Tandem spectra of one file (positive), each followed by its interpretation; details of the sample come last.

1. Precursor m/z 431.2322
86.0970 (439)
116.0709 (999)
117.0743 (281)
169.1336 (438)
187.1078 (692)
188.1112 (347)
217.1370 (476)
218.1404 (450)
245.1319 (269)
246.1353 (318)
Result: Likely formula C19H34N4O5S ([M+H]+, ion C19H35N4O5S+). Estimated probability 0.99. Observed at 7.8 min.

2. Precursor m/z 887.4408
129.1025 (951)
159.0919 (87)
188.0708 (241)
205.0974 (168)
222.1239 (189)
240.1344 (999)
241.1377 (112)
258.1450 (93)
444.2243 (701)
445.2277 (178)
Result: Ion formula C44H59N10O10+; adduct and structure open. Class: Carboxylic acids and derivatives. Estimated probability 0.98. Observed at 8.6 min.

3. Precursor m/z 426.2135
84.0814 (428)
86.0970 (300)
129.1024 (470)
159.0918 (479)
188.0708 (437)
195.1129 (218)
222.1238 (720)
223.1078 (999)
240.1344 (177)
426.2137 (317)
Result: Ion formula C22H28N5O4+; adduct and structure open. Estimated probability 0.97. Observed at 8.7 min.

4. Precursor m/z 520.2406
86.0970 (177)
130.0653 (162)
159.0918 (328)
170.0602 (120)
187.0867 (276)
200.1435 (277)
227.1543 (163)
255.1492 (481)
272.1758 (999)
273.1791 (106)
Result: Likely formula C24H33N5O8 ([M+H]+, ion C24H34N5O8+). Class: Polypeptides. Estimated probability 1.00. Observed at 8.3 min.

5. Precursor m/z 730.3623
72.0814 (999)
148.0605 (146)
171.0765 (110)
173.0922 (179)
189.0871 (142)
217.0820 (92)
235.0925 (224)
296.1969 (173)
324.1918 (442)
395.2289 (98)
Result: Likely formula C31H51N7O13 ([M+H]+, ion C31H52N7O13+). Estimated probability 0.94. Observed at 8.9 min.

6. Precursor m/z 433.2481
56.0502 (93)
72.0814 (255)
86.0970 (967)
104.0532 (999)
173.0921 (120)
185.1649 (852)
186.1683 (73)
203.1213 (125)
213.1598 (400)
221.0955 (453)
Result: Likely formula C19H36N4O5S ([M+H]+, ion C19H37N4O5S+). Estimated probability 0.98. Observed at 7.4 min.

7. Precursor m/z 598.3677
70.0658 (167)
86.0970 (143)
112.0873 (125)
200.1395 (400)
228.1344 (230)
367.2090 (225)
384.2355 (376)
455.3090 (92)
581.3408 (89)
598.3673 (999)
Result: Likely formula C26H47N9O7 ([M+H]+, ion C26H48N9O7+). Estimated probability 1.00. Observed at 8.9 min.

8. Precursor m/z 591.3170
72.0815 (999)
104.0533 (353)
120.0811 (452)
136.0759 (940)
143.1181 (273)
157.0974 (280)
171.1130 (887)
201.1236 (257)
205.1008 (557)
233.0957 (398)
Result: Likely formula C25H46N6O8S ([M+H]+, ion C25H47N6O8S+). Estimated probability 0.95. Observed at 8.2 min.

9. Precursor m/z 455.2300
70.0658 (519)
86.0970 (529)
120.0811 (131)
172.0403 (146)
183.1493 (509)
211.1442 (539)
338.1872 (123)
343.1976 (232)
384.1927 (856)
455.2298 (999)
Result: Likely formula C19H36N4O5S ([M+Na]+, ion C19H36N4NaO5S+). Class: Carboxylic acids and derivatives. This ion alone may not settle the call. Estimated probability 0.92. Observed at 7.5 min.

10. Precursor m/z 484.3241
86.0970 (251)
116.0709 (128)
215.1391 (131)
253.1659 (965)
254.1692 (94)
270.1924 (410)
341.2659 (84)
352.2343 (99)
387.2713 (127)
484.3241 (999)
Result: Likely formula C22H41N7O5 ([M+H]+, ion C22H42N7O5+). Class: Polypeptides. Estimated probability 1.00. Observed at 8.2 min.

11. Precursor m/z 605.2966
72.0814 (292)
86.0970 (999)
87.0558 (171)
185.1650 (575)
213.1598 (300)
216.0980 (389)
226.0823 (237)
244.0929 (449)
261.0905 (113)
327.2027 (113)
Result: Likely formula C25H44N6O9S ([M+H]+, ion C25H45N6O9S+). Estimated probability 0.99. Observed at 7.1 min.

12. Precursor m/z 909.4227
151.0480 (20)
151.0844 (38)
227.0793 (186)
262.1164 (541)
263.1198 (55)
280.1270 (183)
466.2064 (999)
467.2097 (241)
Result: Ion formula C44H58N10NaO10+; adduct and structure open. Estimated probability 0.96. Observed at 8.7 min.

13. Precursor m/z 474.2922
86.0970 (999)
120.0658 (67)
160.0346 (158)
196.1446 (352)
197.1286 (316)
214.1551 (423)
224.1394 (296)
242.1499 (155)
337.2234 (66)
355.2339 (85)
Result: Likely formula C21H39N5O7 ([M+H]+, ion C21H40N5O7+). Estimated probability 0.99. Observed at 7.7 min.
Chance of each structure for C21H39N5O7 [M+H]+: CC(C)CC(NC(=O)C(N)CCC(N)=O)C(=O)NC(CC(C)C)C(=O)NC(C(=O)O)C(C)O (in silico), p=0.11; not listed, p=0.89

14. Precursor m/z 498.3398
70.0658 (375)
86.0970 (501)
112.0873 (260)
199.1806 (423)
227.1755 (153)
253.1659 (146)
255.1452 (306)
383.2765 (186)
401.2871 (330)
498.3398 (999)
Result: Likely formula C23H43N7O5 ([M+H]+, ion C23H44N7O5+). Class: Polypeptides. Estimated probability 0.99. Observed at 6.7 min.

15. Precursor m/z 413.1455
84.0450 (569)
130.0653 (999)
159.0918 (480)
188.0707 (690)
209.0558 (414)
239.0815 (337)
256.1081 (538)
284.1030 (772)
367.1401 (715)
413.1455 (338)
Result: Ion formula C20H21N4O6+; adduct and structure open. Estimated probability 0.98. Observed at 9.5 min.

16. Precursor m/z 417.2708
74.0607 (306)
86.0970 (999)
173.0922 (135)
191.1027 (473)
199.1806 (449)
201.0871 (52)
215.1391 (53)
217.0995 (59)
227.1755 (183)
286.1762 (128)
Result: Likely formula C19H36N4O6 ([M+H]+, ion C19H37N4O6+). Estimated probability 0.95. Observed at 7.5 min.

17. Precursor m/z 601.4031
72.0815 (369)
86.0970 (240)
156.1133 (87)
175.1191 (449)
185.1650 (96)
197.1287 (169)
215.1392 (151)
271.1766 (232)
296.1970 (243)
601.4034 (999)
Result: Likely formula C27H52N8O7 ([M+H]+, ion C27H53N8O7+). Estimated probability 0.99. Observed at 7.8 min.

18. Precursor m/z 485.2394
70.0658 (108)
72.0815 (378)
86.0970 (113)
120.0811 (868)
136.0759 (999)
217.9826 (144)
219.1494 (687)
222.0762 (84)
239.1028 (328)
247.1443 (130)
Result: Likely formula C25H32N4O6 ([M+H]+, ion C25H33N4O6+). Estimated probability 0.99. Observed at 8.8 min.
Chance of each structure for C25H32N4O6 [M+H]+: CC(C)C(NC(=O)C(N)Cc1ccccc1)C(=O)NC(Cc1ccc(O)cc1)C(=O)NCC(=O)O (in silico), p=0.21; not listed, p=0.79

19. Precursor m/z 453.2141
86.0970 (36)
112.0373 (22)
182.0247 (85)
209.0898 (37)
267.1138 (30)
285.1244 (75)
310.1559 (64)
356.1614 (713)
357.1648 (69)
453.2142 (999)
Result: Likely formula C19H34N4O5S ([M+Na]+, ion C19H34N4NaO5S+). Class: Polypeptides. This ion alone may not settle the call. Estimated probability 0.93. Observed at 7.8 min.

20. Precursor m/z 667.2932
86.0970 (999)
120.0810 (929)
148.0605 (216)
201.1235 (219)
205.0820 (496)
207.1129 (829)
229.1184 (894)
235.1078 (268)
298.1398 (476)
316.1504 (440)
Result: Likely formula C29H42N6O12 ([M+H]+, ion C29H43N6O12+). Estimated probability 1.00. Observed at 8.6 min.

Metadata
Sample origin: Vipera
Mass spectrometer: Q Exactive HF
Preparation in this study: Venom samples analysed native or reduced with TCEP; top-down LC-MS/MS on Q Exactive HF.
Treatment: native (not reduced)
Material: venom
Dataset: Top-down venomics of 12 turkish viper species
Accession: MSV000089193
